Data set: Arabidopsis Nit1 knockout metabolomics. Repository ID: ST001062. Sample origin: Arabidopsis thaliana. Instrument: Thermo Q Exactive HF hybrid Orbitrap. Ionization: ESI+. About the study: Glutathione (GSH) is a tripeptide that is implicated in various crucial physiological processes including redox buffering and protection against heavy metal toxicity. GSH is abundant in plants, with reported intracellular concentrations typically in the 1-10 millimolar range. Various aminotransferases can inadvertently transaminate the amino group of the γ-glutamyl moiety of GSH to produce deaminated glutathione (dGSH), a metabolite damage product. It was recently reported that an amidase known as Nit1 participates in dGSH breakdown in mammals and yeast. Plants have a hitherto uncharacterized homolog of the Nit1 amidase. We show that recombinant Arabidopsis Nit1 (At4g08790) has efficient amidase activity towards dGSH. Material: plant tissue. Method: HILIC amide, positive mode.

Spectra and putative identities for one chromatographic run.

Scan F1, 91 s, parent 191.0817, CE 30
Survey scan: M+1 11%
* 191.0817 (5) C10H11N2O2+ (precursor)
* 174.0551 (26) C10H8NO2+ loss of NH3
* 146.0602 (100) C9H8NO+ loss of CH3NO
Interpretation: Composition C10H11N2O2+; not identified further. Confidence 0.99.

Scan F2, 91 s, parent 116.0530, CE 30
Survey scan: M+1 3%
* 116.0530 (100) C5H10NS+ (precursor)
* 99.0265 (6) C5H7S+ loss of NH3
* 83.0730 (2)
* 82.0652 (9) C5H8N+ loss of H2S
* 70.0653 (6) C4H8N+ loss of CH2S
* 65.0388 (1) C5H5+ loss of H5NS
* 59.9906 (7) CH2NS+ loss of C4H8
* 56.0498 (1) C3H6N+ loss of C2H4S
* 55.0546 (2) C4H7+ loss of CH3NS
Interpretation: Composition C5H10NS+; not identified further. Confidence 1.00.

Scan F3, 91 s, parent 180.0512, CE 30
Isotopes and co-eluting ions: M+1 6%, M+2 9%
* 116.0529 (100) C5H10NS+ loss of CH4OS
* 82.0652 (1)
Interpretation: Likely formula C6H13NOS2 ([M+H]+, ion C6H14NOS2+). Confidence 0.99.

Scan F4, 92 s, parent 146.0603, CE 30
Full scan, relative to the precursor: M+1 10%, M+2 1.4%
* 146.0602 (100) C9H8NO+ (precursor)
* 128.0497 (11) C9H6N+ loss of H2O
* 118.0652 (2) C8H8N+ loss of CO
* 87.0262 (1)
* 82.0656 (1)
* 61.0109 (2)
* 55.0545 (1)
Interpretation: Composition C9H8NO+; not identified further. Confidence 1.00.

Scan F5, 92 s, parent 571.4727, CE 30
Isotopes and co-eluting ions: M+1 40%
* 571.4725 (100) C37H63O4+ (precursor)
* 135.1169 (8) C10H15+
* 121.1014 (12) C9H13+
* 111.1170 (8) C8H15+
* 109.1013 (6) C8H13+
* 107.0858 (10) C8H11+
* 97.1013 (20) C7H13+
* 95.0857 (13) C7H11+
* 93.0700 (17) C7H9+
* 91.0544 (5) C7H7+
* 83.0857 (22) C6H11+
* 81.0700 (14) C6H9+
* 79.0543 (10) C6H7+
* 71.0857 (6) C5H11+
* 69.0701 (19) C5H9+
* 67.0545 (11) C5H7+
* 57.0702 (9) C4H9+
* 55.0546 (13) C4H7+
Interpretation: Composition C37H63O4+; not identified further. Class: Glycerolipids. Confidence 0.99.

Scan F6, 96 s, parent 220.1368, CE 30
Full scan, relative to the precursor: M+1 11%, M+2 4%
* 220.1369 (14) C10H22NO2S+ (precursor)
* 203.1103 (100) C10H19O2S+ loss of NH3
* 175.1154 (5) C9H19OS+ loss of CH3NO
* 139.1120 (5) C9H15O+ loss of CH7NOS
* 137.0963 (3)
* 121.1013 (4)
* 119.0854 (1)
* 111.1170 (4) C8H15+ loss of C2H7NO2S
* 109.1014 (2)
* 95.0856 (4) C7H11+ loss of C3H11NO2S
* 93.0701 (2)
* 69.0701 (16) C5H9+ loss of C5H13NO2S
* 61.0110 (1)
Interpretation: Composition C10H22NO2S+; not identified further. Confidence 0.94.

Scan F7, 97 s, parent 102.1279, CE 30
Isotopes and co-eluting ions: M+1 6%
* 102.1278 (100) C6H16N+ (precursor)
* 85.0108 (1)
* 74.0965 (18) C4H12N+ loss of C2H4
* 72.0809 (3) C4H10N+ loss of C2H6
* 59.9906 (6)
* 58.0655 (8) C3H8N+ loss of C3H8
* 56.0498 (1)
Interpretation: Likely formula C6H15N ([M+H]+, ion C6H16N+). Confidence 0.90.
Chance of each structure for C6H15N [M+H]+: Triethylamine, CCN(CC)CC: 45%; other: 55%

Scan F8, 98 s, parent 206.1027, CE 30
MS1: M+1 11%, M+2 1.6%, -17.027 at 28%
* 161.0804 (1)
* 142.0685 (2)
* 140.0533 (1)
* 105.0184 (3)
* 87.0079 (14) C3H3O3+ loss of C5H13NO2
* 85.0649 (100) C5H9O+ loss of C3H7NO4
* 76.0759 (1)
* 67.0545 (1)
* 61.0289 (1)
Interpretation: Composition C8H16NO5+; not identified further. Confidence 1.00.

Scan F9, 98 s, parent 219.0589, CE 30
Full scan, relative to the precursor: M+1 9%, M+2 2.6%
* 219.0578 (10) C11H11N2OS+ (precursor)
* 202.0981 (2)
* 188.0408 (2)
* 187.0327 (29) C10H7N2S+ loss of CH4O
* 186.0782 (3)
* 179.0400 (8)
* 178.0325 (1)
* 171.0557 (4) C10H7N2O+ loss of CH4S
* 160.0220 (2)
* 155.0605 (3)
* 146.0602 (100) C9H8NO+ loss of C2H3NS
* 141.0006 (11)
* 138.0996 (3)
* 128.0496 (37) C9H6N+ loss of C2H5NOS
* 117.0574 (2)
* 105.0451 (4)
* 95.0492 (7) C6H7O+ loss of C5H4N2S
* 53.0389 (2)
Interpretation: Composition C11H11N2OS+; not identified further. Confidence 0.99.

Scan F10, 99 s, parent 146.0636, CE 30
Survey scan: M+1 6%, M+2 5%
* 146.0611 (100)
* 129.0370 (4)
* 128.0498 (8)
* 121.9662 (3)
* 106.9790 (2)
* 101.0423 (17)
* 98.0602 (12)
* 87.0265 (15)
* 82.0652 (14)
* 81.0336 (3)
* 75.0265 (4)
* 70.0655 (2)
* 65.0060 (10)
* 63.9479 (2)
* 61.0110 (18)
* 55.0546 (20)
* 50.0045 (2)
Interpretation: No confident match or formula.

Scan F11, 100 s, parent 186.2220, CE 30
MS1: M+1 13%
* 186.2219 (100) C12H28N+ (precursor)
* 151.0756 (2)
* 130.1592 (6) C8H20N+ loss of C4H8
* 123.0805 (1)
* 74.0966 (1) C4H12N+ loss of C8H16
* 57.0702 (1) C4H9+ loss of C8H19N
Interpretation: Composition C12H28N+; not identified further. Confidence 1.00.

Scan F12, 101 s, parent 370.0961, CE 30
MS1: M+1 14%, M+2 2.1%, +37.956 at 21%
* 318.0968 (3)
* 192.0656 (41) C10H10NO3+ loss of C6H10O4S
* 174.0551 (48) C10H8NO2+ loss of C6H12O5S
* 146.0602 (100) C9H8NO+
* 127.0393 (2)
* 109.0285 (3)
* 99.0439 (3)
* 97.0285 (4) C5H5O2+
* 85.0284 (1)
* 85.0107 (2)
* 81.0336 (2)
* 69.0336 (6) C4H5O+
Interpretation: Likely formula C16H19NO7S ([M+H]+, ion C16H20NO7S+). Confidence 0.96.

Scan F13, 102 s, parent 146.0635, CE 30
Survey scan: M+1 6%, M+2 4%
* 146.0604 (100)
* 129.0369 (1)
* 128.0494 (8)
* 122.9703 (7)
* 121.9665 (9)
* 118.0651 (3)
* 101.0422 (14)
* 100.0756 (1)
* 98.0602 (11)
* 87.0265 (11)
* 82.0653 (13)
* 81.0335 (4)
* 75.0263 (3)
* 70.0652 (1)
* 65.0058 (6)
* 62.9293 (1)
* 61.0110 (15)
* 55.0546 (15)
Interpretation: No annotation.

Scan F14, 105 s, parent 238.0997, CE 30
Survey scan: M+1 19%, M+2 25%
* 238.0996 (100) C13H17ClNO+ (precursor)
* 220.0891 (41) C13H15ClN+ loss of H2O
* 207.0805 (1)
* 207.0574 (46) C12H12ClO+ loss of CH5N
* 189.0466 (5) C12H10Cl+ loss of CH7NO
* 179.0624 (38) C11H12Cl+ loss of C2H5NO
* 165.0102 (2)
* 163.0310 (7) C10H8Cl+ loss of C3H9NO
* 153.0695 (1)
* 152.0263 (5) C8H7ClN+ loss of C5H10O
* 151.0318 (1)
* 125.0154 (42) C7H6Cl+ chlorobenzyl
* 67.0545 (4) C5H7+ loss of C8H10ClNO
Interpretation: [M+H]+ of Ketamine (C13H16ClNO); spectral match. CNC1(c2ccccc2Cl)CCCCC1=O

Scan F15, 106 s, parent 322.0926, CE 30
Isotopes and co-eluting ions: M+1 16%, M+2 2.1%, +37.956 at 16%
* 322.0925 (27) C15H16NO7+ (precursor)
* 304.0823 (3)
* 286.0713 (1)
* 276.0871 (5) C14H14NO5+ loss of CH2O2
* 258.0766 (3)
* 234.0766 (2)
* 226.0503 (2)
* 174.0552 (5) C10H8NO2+ loss of C5H8O5
* 164.0708 (5) C9H10NO2+ loss of C6H6O5
* 146.0602 (100) C9H8NO+ loss of C6H8O6
* 134.0600 (1)
* 118.0655 (1)
Interpretation: Composition C15H16NO7+; not identified further. Confidence 1.00.
Chance of each structure: O=C1OC2C(O)COC2(O)C1(O)Cc1c[nH]c2cccc(O)c12 as [M+H]+ (in silico): 8%; O=C(OC1=C(CO)N=C2C=CC=CC21)C1OC(O)(CO)C(O)C1O as [M+H-H2O]+: 3%; other: 89%

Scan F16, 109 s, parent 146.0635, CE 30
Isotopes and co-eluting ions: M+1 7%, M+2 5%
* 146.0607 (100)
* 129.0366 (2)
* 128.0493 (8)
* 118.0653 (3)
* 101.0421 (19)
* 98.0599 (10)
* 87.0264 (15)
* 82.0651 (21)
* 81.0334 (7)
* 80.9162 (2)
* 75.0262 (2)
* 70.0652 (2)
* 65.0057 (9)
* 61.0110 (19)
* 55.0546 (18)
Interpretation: Not annotated.

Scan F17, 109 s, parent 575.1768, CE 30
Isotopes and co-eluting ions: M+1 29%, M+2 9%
* 225.0760 (2)
* 207.0655 (100) C11H11O4+
* 175.0392 (30) C10H7O3+
* 147.0443 (7) C9H7O2+
* 127.0389 (2)
* 119.0493 (4) C8H7O+
* 97.0288 (2)
* 95.0855 (2)
* 81.0701 (2)
* 71.0856 (1)
* 69.0701 (1)
* 67.0543 (2)
* 57.0702 (1)
Interpretation: Composition C28H31O13+; not identified further. Confidence 0.99.

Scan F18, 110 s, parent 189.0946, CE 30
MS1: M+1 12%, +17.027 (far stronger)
* 189.0947 (100) C9H17O2S+ (precursor)
* 172.0401 (3)
* 171.1204 (6)
* 161.0997 (23) C8H17OS+ loss of CO
* 125.0963 (33) C8H13O+ loss of CH4OS
* 123.0806 (11) C8H11O+ loss of CH6OS
* 107.0857 (7) C8H11+ loss of CH6O2S
* 99.0441 (1)
* 97.1014 (83) C7H13+ loss of C2H4O2S
* 95.0858 (14) C7H11+ loss of C2H6O2S
* 81.0701 (11) C6H9+ loss of C3H8O2S
* 79.0544 (8) C6H7+ loss of C3H10O2S
* 69.0701 (13) C5H9+ loss of C4H8O2S
* 67.0544 (6) C5H7+ loss of C4H10O2S
* 65.0059 (5) CH5OS+ loss of C8H12O
* 61.0110 (7) C2H5S+ loss of C7H12O2
* 55.0546 (61) C4H7+ loss of C5H10O2S
* 55.0182 (4) C3H3O+ loss of C6H14OS
Interpretation: Composition C9H17O2S+; not identified further. Confidence 0.94.
Chance of each structure for C9H18O3S [M+H-H2O]+: C[S+]([O-])CCCCCCCC(=O)O (in silico): 22%; other: 78%

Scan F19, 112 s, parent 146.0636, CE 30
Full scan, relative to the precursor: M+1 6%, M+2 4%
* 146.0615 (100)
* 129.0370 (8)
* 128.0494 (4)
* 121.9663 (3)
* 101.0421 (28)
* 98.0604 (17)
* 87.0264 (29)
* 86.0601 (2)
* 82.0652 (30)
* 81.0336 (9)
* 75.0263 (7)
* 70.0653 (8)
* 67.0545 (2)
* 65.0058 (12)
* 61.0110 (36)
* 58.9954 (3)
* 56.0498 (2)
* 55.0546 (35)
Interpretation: Unknown.

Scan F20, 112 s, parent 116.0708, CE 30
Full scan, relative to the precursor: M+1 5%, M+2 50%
* 116.0708 (43) C5H10NO2+ (precursor)
* 99.0442 (57) C5H7O2+ loss of NH3
* 98.0602 (11) C5H8NO+ loss of H2O
* 74.0968 (2)
* 71.0493 (100) C4H7O+ loss of CH3NO
* 70.0653 (39) C4H8N+ loss of CH2O2
* 57.0339 (5) C3H5O+ loss of C2H5NO
* 56.0499 (4)
* 55.0183 (5) C3H3O+ loss of C2H7NO
Interpretation: Composition C5H10NO2+; not identified further. Confidence 1.00.

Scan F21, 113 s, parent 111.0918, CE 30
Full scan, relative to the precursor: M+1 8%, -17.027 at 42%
* 111.0918 (100) C6H11N2+ (precursor)
* 96.0683 (2)
* 84.0809 (1) C5H10N+ loss of HCN
* 83.0605 (2) C4H7N2+ loss of C2H4
* 83.0493 (2)
* 70.0655 (8) C4H8N+ loss of C2H3N
* 68.0497 (2) C4H6N+ loss of C2H5N
* 55.0546 (2) C4H7+ loss of C2H4N2
Interpretation: Composition C6H11N2+; not identified further. Confidence 1.00.

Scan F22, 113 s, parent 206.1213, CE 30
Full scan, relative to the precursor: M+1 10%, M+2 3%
* 206.1209 (10) C9H20NO2S+ (precursor)
* 189.0946 (100) C9H17O2S+ loss of NH3
* 161.0997 (6) C8H17OS+ loss of CH3NO
* 125.0962 (9) C8H13O+ loss of CH7NOS
* 123.0806 (4) C8H11O+ loss of CH9NOS
* 107.0855 (1)
* 97.1013 (16) C7H13+ loss of C2H7NO2S
* 95.0856 (4)
* 81.0701 (2)
* 69.0699 (2)
* 61.0111 (2)
* 55.0546 (6) C4H7+ loss of C5H13NO2S
Interpretation: Composition C9H20NO2S+; not identified further. Confidence 0.99.

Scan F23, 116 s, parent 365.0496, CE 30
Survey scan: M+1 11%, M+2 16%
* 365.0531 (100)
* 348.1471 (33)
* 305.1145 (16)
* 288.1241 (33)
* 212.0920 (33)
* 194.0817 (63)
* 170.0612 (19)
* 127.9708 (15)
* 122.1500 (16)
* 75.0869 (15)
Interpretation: Not annotated.

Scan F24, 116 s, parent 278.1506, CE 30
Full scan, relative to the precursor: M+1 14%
* 278.1502 (80) C14H20N3O3+ (precursor)
* 260.1407 (26)
* 247.1075 (14) C13H15N2O3+ loss of CH5N
* 235.1084 (21) C12H15N2O3+ loss of C2H5N
* 219.1132 (2)
* 176.0709 (40) C10H10NO2+ loss of C4H10N2O
* 164.0707 (100) C9H10NO2+ loss of C5H10N2O
* 141.1025 (47) C7H13N2O+ loss of C7H7NO2
* 132.0811 (3)
* 129.1022 (27) C6H13N2O+ loss of C8H7NO2
* 127.0869 (7) C6H11N2O+ loss of C8H9NO2
* 115.0868 (3)
* 111.0917 (2)
* 100.0759 (4)
* 70.0653 (44) C4H8N+
* 56.0499 (3)
Interpretation: Likely formula C14H19N3O3 ([M+H]+, ion C14H20N3O3+). Confidence 0.92.

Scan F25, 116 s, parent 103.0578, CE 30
* 103.0578 (100) C5H11S+ (precursor)
* 86.0602 (2)
* 75.0997 (7)
* 61.0110 (66) C2H5S+ loss of C3H6
* 58.0653 (2)
* 55.0546 (2)
Interpretation: Composition C5H11S+; not identified further. Confidence 1.00.
Chance of each structure for C5H12OS [M+H-H2O]+: 4-methylsulanylbutan-2-ol, CSCCC(C)O: 21%; 4-(Methylthio)butanol, CSCCCCO: 7%; other: 72%

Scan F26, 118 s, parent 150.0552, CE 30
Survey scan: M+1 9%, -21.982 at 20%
* 150.0552 (100) C8H8NO2+ (precursor)
* 122.0602 (17) C7H8NO+ loss of CO
* 106.0653 (8) C7H8N+ loss of CO2
* 94.0653 (19) C6H8N+ loss of C2O2
* 67.0544 (4) C5H7+ loss of C3HNO2
Interpretation: Composition C8H8NO2+; not identified further. Class: Pyridines and derivatives. Confidence 1.00.
Chance of each structure for C8H9NO3 [M+H-H2O]+: Pyridoxal, Cc1ncc(CO)c(C=O)c1O: 30%; other: 70%

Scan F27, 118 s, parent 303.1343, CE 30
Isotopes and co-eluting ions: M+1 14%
* 303.1340 (23) C16H19N2O4+ (precursor)
* 286.1081 (4)
* 285.1230 (3)
* 279.1349 (4)
* 261.1233 (11) C14H17N2O3+ loss of C2H2O
* 258.1140 (4)
* 243.1135 (3)
* 216.1025 (2)
* 164.0707 (3)
* 162.0551 (100) C9H8NO2+ loss of C7H11NO2
* 154.0862 (2)
* 142.0865 (25) C7H12NO2+ loss of C9H7NO2
* 141.0786 (9)
* 140.0708 (11) C7H10NO2+ loss of C9H9NO2
* 137.0600 (10) C8H9O2+ loss of C8H10N2O2
* 124.0758 (2)
* 122.0601 (2)
* 110.0601 (1)
Interpretation: Likely formula C16H18N2O4 ([M+H]+, ion C16H19N2O4+). Confidence 0.85.

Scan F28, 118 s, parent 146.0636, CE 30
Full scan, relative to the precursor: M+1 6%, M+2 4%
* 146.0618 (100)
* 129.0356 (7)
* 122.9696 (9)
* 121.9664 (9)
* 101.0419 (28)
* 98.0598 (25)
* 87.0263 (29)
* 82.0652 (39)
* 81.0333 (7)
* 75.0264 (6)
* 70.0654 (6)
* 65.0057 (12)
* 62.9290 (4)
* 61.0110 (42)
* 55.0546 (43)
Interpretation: Unknown.

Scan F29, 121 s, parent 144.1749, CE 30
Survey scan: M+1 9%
* 144.1748 (100) C9H22N+ (precursor)
* 121.9663 (4)
* 102.1280 (9) C6H16N+ loss of C3H6
* 98.0600 (1)
* 88.1121 (11) C5H14N+ loss of C4H8
* 60.0810 (1) C3H10N+ loss of C6H12
* 57.0701 (3) C4H9+ loss of C5H13N
Interpretation: Likely formula C9H21N ([M+H]+, ion C9H22N+). Class: Organonitrogen compounds. Confidence 0.90.
Chance of each structure for C9H21N [M+H]+: Tripropylamine, CCCN(CCC)CCC: 9%; N-ethyl-N-propylbutan-1-amine, CCCCN(CC)CCC (in silico): 5%; other: 86%
